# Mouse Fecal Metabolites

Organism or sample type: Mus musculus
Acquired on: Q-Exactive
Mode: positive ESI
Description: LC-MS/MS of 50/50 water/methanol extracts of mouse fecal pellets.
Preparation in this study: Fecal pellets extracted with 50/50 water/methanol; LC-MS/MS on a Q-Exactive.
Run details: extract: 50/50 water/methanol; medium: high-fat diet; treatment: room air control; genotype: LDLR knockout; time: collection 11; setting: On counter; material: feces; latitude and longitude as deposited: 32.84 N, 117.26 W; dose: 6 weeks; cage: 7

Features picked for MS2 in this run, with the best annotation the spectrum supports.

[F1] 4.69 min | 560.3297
<60.0812, 46> [C3H10N+]
<81.0701, 40> [C6H9+]
<86.0965, 233> [C5H12N+]
<104.1070, 973> [C5H14NO+]
<105.1106, 42>
<125.0000, 48>
<146.9819, 69> [C2H5NaO4P+]
<148.0036, 33>
<184.0736, 999>
<377.2665, 54>
<501.2589, 237> [C23H43NaO8P+ loss of C3H9N]
<502.2641, 69>
<506.3293, 55>
<507.3324, 33>
<526.2901, 33>
<542.3242, 48>
<544.3427, 97>
<560.3312, 81> [precursor]
Result: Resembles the [M+Na]+ spectrum of LPC 14:0 (m/z 490.2904); the precursor differs by +C4H6O. That gives C26H52NO8P ([M+Na]+). The formula is firmer than the structure.

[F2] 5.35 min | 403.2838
<81.0699, 108> [C6H9+]
<95.0855, 134> [C7H11+]
<133.1013, 105> [C10H13+]
<145.1013, 281> [C11H13+]
<147.1169, 537> [C11H15+]
<159.1167, 106> [C12H15+]
<161.1322, 119> [C12H17+]
<199.1484, 137> [C15H19+]
<213.1639, 171> [C16H21+]
<307.2408, 145> [C23H31+ loss of C2H8O4]
<309.2566, 219> [C23H33+ loss of C2H6O4]
<325.2520, 999> [C23H33O+ loss of C2H6O3]
<326.2555, 289>
<335.2365, 158> [C24H31O+ loss of CH8O3]
<353.2475, 310> [C24H33O2+ loss of CH6O2]
<355.2625, 156> [C24H35O2+ loss of CH4O2]
<371.2580, 668> [C24H35O3+ loss of CH4O]
<372.2613, 192>
Result: Composition C25H39O4+; not identified further. (p = 1.00)

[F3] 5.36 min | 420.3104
<81.0700, 145> [C6H9+]
<95.0855, 174> [C7H11+]
<107.0855, 98> [C8H11+]
<109.1013, 143> [C8H13+]
<145.1014, 153> [C11H13+]
<147.1169, 305> [C11H15+]
<161.1325, 92> [C12H17+]
<197.0812, 244> [C10H13O4+]
<307.2404, 98> [C23H31+]
<325.2521, 737> [C23H33O+ loss of C2H9NO3]
<326.2556, 209>
<335.2365, 122> [C24H31O+ loss of CH11NO3]
<353.2475, 263> [C24H33O2+ loss of CH9NO2]
<371.2580, 999> [C24H35O3+ loss of CH7NO]
<372.2615, 308>
<383.3304, 115>
<403.2842, 439> [C25H39O4+ loss of NH3]
<404.2881, 160>
Result: Likely formula C25H38O4 ([M+NH4]+, ion C25H42NO4+). (p = 0.93).
Candidates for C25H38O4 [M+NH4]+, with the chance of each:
  COC(=O)CCC(C)C1CCC2C3CCC4CC(=O)CCC4(C)C3CC(=O)C12C: 0.11
  Methyl 3,6-dioxo-5beta-cholan-24-oate, COC(=O)CCC(C)C1CCC2C3CC(=O)C4CC(=O)CCC4(C)C3CCC12C: 0.04
  not listed: 0.85

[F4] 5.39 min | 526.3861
<60.0812, 44> [C3H10N+]
<86.0965, 140> [C5H12N+]
<104.1070, 999> [C5H14NO+]
<105.1104, 62>
<125.0000, 45> [C2H6O4P+]
<184.0736, 429> [C5H15NO4P+]
<185.0771, 95>
<526.3875, 186> [precursor]
Result: Composition C26H57NO7P+; not identified further. (p = 1.00)

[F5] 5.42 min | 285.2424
<55.0547, 147> [C4H7+]
<57.0703, 999> [C4H9+]
<67.0546, 219> [C5H7+]
<69.0702, 367> [C5H9+]
<71.0858, 133> [C5H11+]
<81.0700, 301> [C6H9+]
<83.0856, 360> [C6H11+]
<95.0855, 390> [C7H11+]
<97.1012, 340> [C7H13+]
<107.0857, 188> [C8H11+]
<109.1013, 470> [C8H13+]
<111.1169, 176> [C8H15+]
<121.1013, 180> [C9H13+]
<123.1169, 180> [C9H15+]
<127.1119, 605> [C8H15O+]
<133.1014, 151> [C10H13+]
<231.2105, 162>
<285.2453, 244> [precursor]
Result: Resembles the [M+H-H2O]+ spectrum of FA 18:1;O2 (m/z 297.2424); the precursor differs by -C. Ion formula C17H33O3+. Treat the relationship as a lead only.

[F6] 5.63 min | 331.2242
<57.0703, 130> [C4H9+]
<58.0656, 105>
<69.0701, 45> [C5H9+]
<71.0858, 136> [C5H11+]
<81.0700, 67> [C6H9+]
<83.0856, 41> [C6H11+]
<85.1012, 83> [C6H13+]
<89.0597, 193>
<91.0542, 307> [C7H7+]
<95.0854, 69> [C7H11+]
<101.0597, 45> [C5H9O2+]
<109.1013, 55> [C8H13+]
<151.0965, 91>
<203.1100, 47>
<240.2683, 179>
<269.1899, 45>
<287.2000, 51>
<331.2239, 999> [precursor]
Result: Likely formula C19H32O3 ([M+Na]+, ion C19H32NaO3+). (p = 0.97).
Candidates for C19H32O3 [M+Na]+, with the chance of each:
  1-oxacycloicos-17-ene-2,20-dione, O=C1CC=CCCCCCCCCCCCCCCC(=O)O1: 0.08
  Chaetomellic Acid A Anhydride, CCCCCCCCCCCCCCC1=C(C)C(=O)OC1=O: 0.04
  not listed: 0.88
